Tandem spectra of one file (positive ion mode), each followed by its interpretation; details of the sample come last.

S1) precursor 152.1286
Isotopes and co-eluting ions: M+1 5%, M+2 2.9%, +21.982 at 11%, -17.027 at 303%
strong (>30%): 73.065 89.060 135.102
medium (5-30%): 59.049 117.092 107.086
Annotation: Likely formula C6H14O3 ([M+NH4]+, ion C6H18NO3+). Class: Organooxygen compounds. It comes off at 921 s. Energy setting: 40.
Chance of each structure for C6H14O3 [M+NH4]+: 0.60 2-(2-Ethoxyethoxy)ethanol, CCOCCOCCO; 0.40 not listed
Peaks: 135.102 C6H15O3+ loss of NH3; 117.092 C6H13O2+ loss of H2O + NH3; 89.060 C4H9O2+ loss of C2H9NO; 73.065 C4H9O+ loss of C2H9NO2; 59.049 C3H7O+ loss of C3H11NO2

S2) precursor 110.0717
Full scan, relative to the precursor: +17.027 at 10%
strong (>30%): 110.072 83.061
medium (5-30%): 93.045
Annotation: Likely formula C5H7N3 ([M+H]+, ion C5H8N3+). It comes off at 923 s. Energy setting: 40.
Peaks: 110.072 C5H8N3+ (precursor); 93.045 C5H5N2+ loss of NH3; 83.061 C4H7N2+ loss of HCN

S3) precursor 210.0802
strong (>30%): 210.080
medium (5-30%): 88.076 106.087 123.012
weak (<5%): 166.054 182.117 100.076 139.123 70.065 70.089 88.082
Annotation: Ion formula C7H16NO4S+; adduct and structure open. It comes off at 923 s. Energy setting: 40.
Chance of each structure: 0.19 3-[bis(2-hydroxyethyl)amino]propane-1-sulfonic acid, O=S(=O)(O)CCCN(CCO)CCO as [M+H-H2O]+; 0.04 3[N-Morpholino]propane sulfonic acid, O=S(=O)(O)CCCN1CCOCC1 as [M+H]+; 0.77 not listed
Peaks: 210.080 C7H16NO4S+ (precursor); 166.054 C5H12NO3S+ loss of C2H4O; 123.012 C3H7O3S+ loss of C4H9NO; 106.087 C4H12NO2+ loss of C3H4O2S; 100.076 C5H10NO+ loss of C2H6O3S; 88.076 C4H10NO+ loss of C3H6O3S; 70.065 C4H8N+ loss of C3H8O4S

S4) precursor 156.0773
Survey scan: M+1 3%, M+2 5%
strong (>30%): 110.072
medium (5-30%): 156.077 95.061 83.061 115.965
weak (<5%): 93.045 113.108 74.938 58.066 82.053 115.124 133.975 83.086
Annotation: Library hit: histidine; C6H9N3O2; [M+H]+; c1ncc(CC(N)C(=O)O)[nH]1. Compound class: Organic acids and derivatives > Carboxylic acids and derivatives. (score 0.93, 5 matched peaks). It comes off at 923 s. Energy setting: 40.
Peaks: 156.077 C6H10N3O2+ (precursor); 110.072 C5H8N3+ histidine immonium; 95.061 C5H7N2+ loss of CH3NO2; 93.045 C5H5N2+ loss of CH5NO2; 83.061 C4H7N2+ loss of C2H3NO2

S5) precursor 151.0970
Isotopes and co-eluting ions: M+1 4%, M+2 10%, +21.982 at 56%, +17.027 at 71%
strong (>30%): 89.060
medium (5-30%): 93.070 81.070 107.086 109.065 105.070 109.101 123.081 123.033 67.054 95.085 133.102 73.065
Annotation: Likely formula C6H14O4 ([M+H]+, ion C6H15O4+). Class: Organooxygen compounds. It comes off at 924 s. Energy setting: 40.
Chance of each structure for C6H14O4 [M+H]+: 0.52 Triethylene glycol, OCCOCCOCCO; 0.48 not listed
Peaks: 89.060 C4H9O2+ loss of C2H6O2; 73.065 C4H9O+ loss of C2H6O3; 67.054 C5H7+ loss of CH8O4

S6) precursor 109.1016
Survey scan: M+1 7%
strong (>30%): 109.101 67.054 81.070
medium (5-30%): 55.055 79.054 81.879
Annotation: Ion formula C8H13+; adduct and structure open. It comes off at 924 s. Energy setting: 40.
Peaks: 109.101 C8H13+ (precursor); 81.070 C6H9+ loss of C2H4; 79.054 C6H7+ loss of C2H6; 67.054 C5H7+ loss of C3H6; 55.055 C4H7+ loss of C4H6

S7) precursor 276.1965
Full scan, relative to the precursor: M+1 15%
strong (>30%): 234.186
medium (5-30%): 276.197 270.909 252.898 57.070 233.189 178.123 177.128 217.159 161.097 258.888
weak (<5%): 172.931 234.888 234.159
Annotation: Ion formula C17H26NO2+; adduct and structure open. It comes off at 924 s. Energy setting: 40.
Chance of each structure for C17H25NO2 [M+H]+: 0.10 CC(C)(C)c1cc(C2CC(=O)N2)cc(C(C)(C)C)c1O (in silico); 0.03 3-(3,5-ditert-butyl-2-hydroxyphenyl)prop-2-enamide, CC(C)(C)c1cc(C=CC(N)=O)c(O)c(C(C)(C)C)c1; 0.87 not listed
Peaks: 276.197 C17H26NO2+ (precursor); 234.186 C15H24NO+ loss of C2H2O; 217.159 C15H21O+ loss of C2H5NO; 178.123 C11H16NO+ loss of C6H10O; 177.128 C12H17O+ loss of C5H9NO; 161.097 C11H13O+ loss of C6H13NO; 57.070 C4H9+

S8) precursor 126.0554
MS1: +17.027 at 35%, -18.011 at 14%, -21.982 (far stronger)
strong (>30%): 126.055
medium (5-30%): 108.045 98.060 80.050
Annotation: Likely formula C6H7NO2 ([M+H]+, ion C6H8NO2+). It comes off at 925 s. Energy setting: 40.
Chance of each structure for C6H7NO2 [M+H]+: 0.09 4-Aminocatechol, Nc1ccc(O)c(O)c1; 0.03 3-aminobenzene-1,2-diol, Nc1cccc(O)c1O; 0.88 not listed
Peaks: 126.055 C6H8NO2+ (precursor); 108.045 C6H6NO+ loss of H2O; 98.060 C5H8NO+ loss of CO; 80.050 C5H6N+ loss of CH2O2

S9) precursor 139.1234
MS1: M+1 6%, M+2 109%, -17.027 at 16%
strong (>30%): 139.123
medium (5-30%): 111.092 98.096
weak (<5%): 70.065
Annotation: Ion formula C8H15N2+; adduct and structure open. It comes off at 925 s. Energy setting: 40.
Peaks: 139.123 C8H15N2+ (precursor); 111.092 C6H11N2+ loss of C2H4; 98.096 C6H12N+ loss of C2H3N; 70.065 C4H8N+ loss of C4H7N

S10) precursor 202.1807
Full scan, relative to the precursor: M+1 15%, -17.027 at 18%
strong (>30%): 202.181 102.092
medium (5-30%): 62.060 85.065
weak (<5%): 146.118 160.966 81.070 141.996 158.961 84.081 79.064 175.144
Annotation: C11H23NO2, seen as [M+H]+. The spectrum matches 4-Hydroxy-1-(2-hydroxyethyl)-2,2,6,6-tetramethylpiperidine, CC1(C)CC(O)CC(C)(C)N1CCO (MSI level 2). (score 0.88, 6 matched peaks). It comes off at 925 s. Energy setting: 40.
Peaks: 202.181 C11H24NO2+ (precursor); 146.118 C7H16NO2+ loss of C4H8; 102.092 C5H12NO+ loss of C6H12O; 85.065 C5H9O+ loss of C6H15NO; 84.081 C5H10N+ tetrahydropyridinium (piperidine type); 81.070 C6H9+ loss of C5H15NO2; 62.060 C2H8NO+ loss of C9H16O

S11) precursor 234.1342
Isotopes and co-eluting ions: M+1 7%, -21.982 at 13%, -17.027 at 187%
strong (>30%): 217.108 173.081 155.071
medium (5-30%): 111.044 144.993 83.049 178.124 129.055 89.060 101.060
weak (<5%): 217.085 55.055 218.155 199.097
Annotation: Ion formula C10H20NO5+; adduct and structure open. It comes off at 927 s. Energy setting: 40.
Peaks: 217.108 C10H17O5+ loss of NH3; 173.081 C8H13O4+ loss of C2H7NO; 155.071 C8H11O3+ loss of C2H9NO2; 129.055 C6H9O3+ loss of C4H11NO2; 111.044 C6H7O2+ loss of C4H13NO3; 101.060 C5H9O2+ loss of C5H11NO3; 89.060 C4H9O2+ loss of C6H11NO3; 83.049 C5H7O+ loss of C5H13NO4; 55.055 C4H7+ loss of C6H13NO5

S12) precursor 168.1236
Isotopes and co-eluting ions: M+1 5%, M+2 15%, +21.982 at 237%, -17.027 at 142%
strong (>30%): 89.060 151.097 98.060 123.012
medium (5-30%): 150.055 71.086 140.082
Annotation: Ion formula C6H18NO4+; adduct and structure open. Class: Organooxygen compounds. It comes off at 929 s. Energy setting: 40.
Peaks: 151.097 C6H15O4+ loss of NH3; 89.060 C4H9O2+ loss of C2H9NO2; 71.086 C5H11+ loss of CH7NO4

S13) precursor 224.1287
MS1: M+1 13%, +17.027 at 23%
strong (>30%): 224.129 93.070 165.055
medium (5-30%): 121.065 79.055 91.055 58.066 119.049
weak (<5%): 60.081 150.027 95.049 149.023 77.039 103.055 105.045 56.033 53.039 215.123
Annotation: Ion formula C12H18NO3+; adduct and structure open. It comes off at 929 s. Energy setting: 40.
Chance of each structure for C12H18NO3 [M]+: 0.10 tyrosine betaine, C[N+](C)(C)C(Cc1ccc(O)cc1)C(=O)O; 0.05 C[N+](C)(C)CC(OC(=O)O)c1ccccc1 (in silico); 0.85 not listed
Peaks: 224.129 C12H18NO3+ (precursor); 165.055 C9H9O3+ loss of C3H9N; 121.065 C8H9O+ loss of C4H9NO2; 119.049 C8H7O+ loss of C4H11NO2; 95.049 C6H7O+ loss of C6H11NO2; 93.070 C7H9+ loss of C5H9NO3; 91.055 C7H7+ loss of C5H11NO3; 79.055 C6H7+ loss of C6H11NO3; 60.081 C3H10N+ loss of C9H8O3; 58.066 C3H8N+ loss of C9H10O3

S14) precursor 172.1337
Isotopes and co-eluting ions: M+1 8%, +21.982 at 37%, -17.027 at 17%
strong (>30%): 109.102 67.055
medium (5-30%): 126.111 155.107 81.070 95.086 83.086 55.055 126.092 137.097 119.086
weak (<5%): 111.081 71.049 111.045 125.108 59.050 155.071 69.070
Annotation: Ion formula C9H18NO2+; adduct and structure open. It comes off at 929 s. Energy setting: 40.
Peaks: 155.107 C9H15O2+ loss of NH3; 137.097 C9H13O+ loss of H2O + NH3; 119.086 C9H11+ loss of 2 H2O + NH3; 111.081 C7H11O+ loss of C2H7NO; 109.102 C8H13+ loss of CH5NO2; 95.086 C7H11+ loss of C2H7NO2; 83.086 C6H11+ loss of C3H7NO2; 81.070 C6H9+ loss of C3H9NO2; 71.049 C4H7O+ loss of C5H11NO; 67.055 C5H7+ loss of C4H11NO2; 55.055 C4H7+ loss of C5H11NO2

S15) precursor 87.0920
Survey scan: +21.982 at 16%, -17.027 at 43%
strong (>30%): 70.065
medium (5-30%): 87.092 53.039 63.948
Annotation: Ion formula C4H11N2+; adduct and structure open. It comes off at 931 s. Energy setting: 40.
Chance of each structure for C4H10N2 [M+H]+: 0.14 2-methylcyclopropane-1,1-diamine, CC1CC1(N)N; 0.04 3-iminobutan-2-amine, CC(=N)C(C)N; 0.04 1-imino-2-methylpropan-2-amine, CC(C)(N)C=N; 0.03 2-methylpropanimidamide, CC(C)C(=N)N; 0.75 not listed
Peaks: 87.092 C4H11N2+ (precursor); 70.065 C4H8N+ loss of NH3

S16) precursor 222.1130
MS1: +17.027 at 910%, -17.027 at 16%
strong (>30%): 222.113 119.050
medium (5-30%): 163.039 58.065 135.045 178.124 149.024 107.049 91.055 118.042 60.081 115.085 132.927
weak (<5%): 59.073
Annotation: Ion formula C12H16NO3+; adduct and structure open. It comes off at 931 s. Energy setting: 40.
Peaks: 222.113 C12H16NO3+ (precursor); 178.124 C11H16NO+ loss of CO2; 163.039 C9H7O3+ loss of C3H9N; 149.024 C8H5O3+ loss of C4H11N; 135.045 C8H7O2+ loss of C4H9NO; 119.050 C8H7O+ loss of C4H9NO2; 118.042 C8H6O+•; 107.049 C7H7O+ loss of C5H9NO2; 91.055 C7H7+ loss of C5H9NO3; 60.081 C3H10N+ loss of C9H6O3; 58.065 C3H8N+ loss of C9H8O3

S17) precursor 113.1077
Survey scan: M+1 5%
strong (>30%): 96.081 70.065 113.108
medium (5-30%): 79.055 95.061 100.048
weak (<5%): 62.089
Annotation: Likely formula C6H12N2 ([M+H]+, ion C6H13N2+). It comes off at 931 s. Energy setting: 40.
Peaks: 113.108 C6H13N2+ (precursor); 96.081 C6H10N+ loss of NH3; 70.065 C4H8N+ loss of C2H5N

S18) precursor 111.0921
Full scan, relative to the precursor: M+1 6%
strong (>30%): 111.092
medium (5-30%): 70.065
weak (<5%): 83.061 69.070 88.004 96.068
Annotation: Ion formula C6H11N2+; adduct and structure open. It comes off at 931 s. Energy setting: 40.
Peaks: 111.092 C6H11N2+ (precursor); 83.061 C4H7N2+ loss of C2H4; 70.065 C4H8N+ loss of C2H3N; 69.070 C5H9+ loss of CH2N2

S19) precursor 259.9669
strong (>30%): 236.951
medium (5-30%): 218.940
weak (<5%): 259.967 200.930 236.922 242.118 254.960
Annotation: Not annotated. It comes off at 932 s. Energy setting: 40.

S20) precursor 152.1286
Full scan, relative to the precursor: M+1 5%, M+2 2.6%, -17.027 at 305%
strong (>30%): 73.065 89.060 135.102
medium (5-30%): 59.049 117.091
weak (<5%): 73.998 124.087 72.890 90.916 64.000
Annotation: Likely formula C6H14O3 ([M+NH4]+, ion C6H18NO3+). Class: Organooxygen compounds. It comes off at 932 s. Energy setting: 40.
Chance of each structure for C6H14O3 [M+NH4]+: 0.60 2-(2-Ethoxyethoxy)ethanol, CCOCCOCCO; 0.40 not listed
Peaks: 135.102 C6H15O3+ loss of NH3; 117.091 C6H13O2+ loss of H2O + NH3; 89.060 C4H9O2+ loss of C2H9NO; 73.065 C4H9O+ loss of C2H9NO2; 59.049 C3H7O+ loss of C3H11NO2

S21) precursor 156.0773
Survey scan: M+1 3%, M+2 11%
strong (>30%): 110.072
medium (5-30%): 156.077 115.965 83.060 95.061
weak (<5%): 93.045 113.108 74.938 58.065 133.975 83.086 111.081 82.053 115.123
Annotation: histidine, C6H9N3O2, [M+H]+, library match (level 2). SMILES NC(Cc1cnc[nH]1)C(=O)O. Class: Carboxylic acids and derivatives. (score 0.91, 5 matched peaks). It comes off at 934 s. Energy setting: 40.
Peaks: 156.077 C6H10N3O2+ (precursor); 110.072 C5H8N3+ histidine immonium; 95.061 C5H7N2+ loss of CH3NO2; 93.045 C5H5N2+ loss of CH5NO2; 83.060 C4H7N2+ loss of C2H3NO2

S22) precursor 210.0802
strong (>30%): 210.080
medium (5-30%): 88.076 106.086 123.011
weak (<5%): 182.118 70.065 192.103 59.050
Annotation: Ion formula C7H16NO4S+; adduct and structure open. It comes off at 934 s. Energy setting: 40.
Chance of each structure: 0.19 3-[bis(2-hydroxyethyl)amino]propane-1-sulfonic acid, O=S(=O)(O)CCCN(CCO)CCO as [M+H-H2O]+; 0.04 3[N-Morpholino]propane sulfonic acid, O=S(=O)(O)CCCN1CCOCC1 as [M+H]+; 0.77 not listed
Peaks: 210.080 C7H16NO4S+ (precursor); 123.011 C3H7O3S+ loss of C4H9NO; 106.086 C4H12NO2+ loss of C3H4O2S; 88.076 C4H10NO+ loss of C3H6O3S; 70.065 C4H8N+ loss of C3H8O4S; 59.050 C3H7O+ loss of C4H9NO3S

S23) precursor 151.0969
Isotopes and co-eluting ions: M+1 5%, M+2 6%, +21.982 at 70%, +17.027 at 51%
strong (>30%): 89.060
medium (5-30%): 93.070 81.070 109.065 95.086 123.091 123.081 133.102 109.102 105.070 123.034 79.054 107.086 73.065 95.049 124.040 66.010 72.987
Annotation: Likely formula C6H14O4 ([M+H]+, ion C6H15O4+). Class: Organooxygen compounds. It comes off at 935 s. Energy setting: 40.
Chance of each structure for C6H14O4 [M+H]+: 0.51 Triethylene glycol, OCCOCCOCCO; 0.49 not listed
Peaks: 89.060 C4H9O2+ loss of C2H6O2; 79.054 C6H7+ loss of H8O4; 73.065 C4H9O+ loss of C2H6O3

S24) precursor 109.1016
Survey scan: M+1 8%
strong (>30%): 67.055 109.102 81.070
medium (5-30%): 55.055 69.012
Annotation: Ion formula C8H13+; adduct and structure open. It comes off at 935 s. Energy setting: 40.
Peaks: 109.102 C8H13+ (precursor); 81.070 C6H9+ loss of C2H4; 67.055 C5H7+ loss of C3H6; 55.055 C4H7+ loss of C4H6

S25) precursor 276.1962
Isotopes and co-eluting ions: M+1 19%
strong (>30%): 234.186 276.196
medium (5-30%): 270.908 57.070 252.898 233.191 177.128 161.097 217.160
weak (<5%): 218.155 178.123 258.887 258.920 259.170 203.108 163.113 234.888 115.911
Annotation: Ion formula C17H26NO2+; adduct and structure open. It comes off at 935 s. Energy setting: 40.
Chance of each structure for C17H25NO2 [M+H]+: 0.10 CC(C)(C)c1cc(C2CC(=O)N2)cc(C(C)(C)C)c1O (in silico); 0.03 3-(3,5-ditert-butyl-2-hydroxyphenyl)prop-2-enamide, CC(C)(C)c1cc(C=CC(N)=O)c(O)c(C(C)(C)C)c1; 0.87 not listed
Peaks: 276.196 C17H26NO2+ (precursor); 234.186 C15H24NO+ loss of C2H2O; 233.191 C16H25O+ loss of HNCO; 218.155 C14H20NO+ loss of C3H6O; 217.160 C15H21O+ loss of C2H5NO; 178.123 C11H16NO+ loss of C6H10O; 177.128 C12H17O+ loss of C5H9NO; 161.097 C11H13O+ loss of C6H13NO; 57.070 C4H9+

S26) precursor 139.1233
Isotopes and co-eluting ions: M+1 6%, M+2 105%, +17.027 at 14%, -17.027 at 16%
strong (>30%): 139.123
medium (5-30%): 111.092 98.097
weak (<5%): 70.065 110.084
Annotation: Ion formula C8H15N2+; adduct and structure open. It comes off at 936 s. Energy setting: 40.
Peaks: 139.123 C8H15N2+ (precursor); 111.092 C6H11N2+ loss of C2H4; 98.097 C6H12N+ loss of C2H3N; 70.065 C4H8N+ loss of C4H7N

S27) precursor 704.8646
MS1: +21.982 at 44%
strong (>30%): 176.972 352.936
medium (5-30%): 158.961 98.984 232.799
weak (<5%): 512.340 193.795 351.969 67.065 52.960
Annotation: Unknown. It comes off at 936 s. Energy setting: 40.

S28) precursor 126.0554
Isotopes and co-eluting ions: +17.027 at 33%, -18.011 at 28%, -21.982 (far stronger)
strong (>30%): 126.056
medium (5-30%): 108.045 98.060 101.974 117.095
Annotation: Ion formula C6H8NO2+; adduct and structure open. It comes off at 936 s. Energy setting: 40.
Chance of each structure: 0.06 5,6-dihydroxy-2-azabicyclo[2.2.1]heptan-3-one, O=C1NC2CC1C(O)C2O as [M+H-H2O]+; 0.04 3-hydroxy-1,3-dihydroazepin-2-one, O=C1NC=CC=CC1O as [M+H]+; 0.03 6-hydroxy-4-methyl-1H-pyridin-2-one, Cc1cc(O)nc(O)c1 as [M+H]+; 0.87 not listed
Peaks: 126.056 C6H8NO2+ (precursor); 108.045 C6H6NO+ loss of H2O; 98.060 C5H8NO+ loss of CO

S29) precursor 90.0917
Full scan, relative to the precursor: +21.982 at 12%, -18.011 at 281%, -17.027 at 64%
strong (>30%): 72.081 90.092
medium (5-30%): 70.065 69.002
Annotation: Ion formula C4H12NO+; adduct and structure open. May be an in-source fragment. It comes off at 937 s. Energy setting: 40.
Peaks: 90.092 C4H12NO+ (precursor); 72.081 C4H10N+ loss of H2O

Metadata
Mass spectrometer: Thermo Q Exactive HF-X Orbitrap
Preparation in this study: Serum extracted with 10 volumes ice-cold 80% methanol with 13C6-hippuric acid internal standard; HILIC (SeQuant ZIC-pHILIC) LC-MS on Q Exactive HF-X, full MS with polarity switching; pooled QC with data-dependent MS/MS.
Sample: method: positive ion data-dependent MS/MS; run type: pooled QC; chromatography: HILIC; SeQuant ZIC- pHILIC (150 x 2.1mm,5um); material: Blood (serum)
Title: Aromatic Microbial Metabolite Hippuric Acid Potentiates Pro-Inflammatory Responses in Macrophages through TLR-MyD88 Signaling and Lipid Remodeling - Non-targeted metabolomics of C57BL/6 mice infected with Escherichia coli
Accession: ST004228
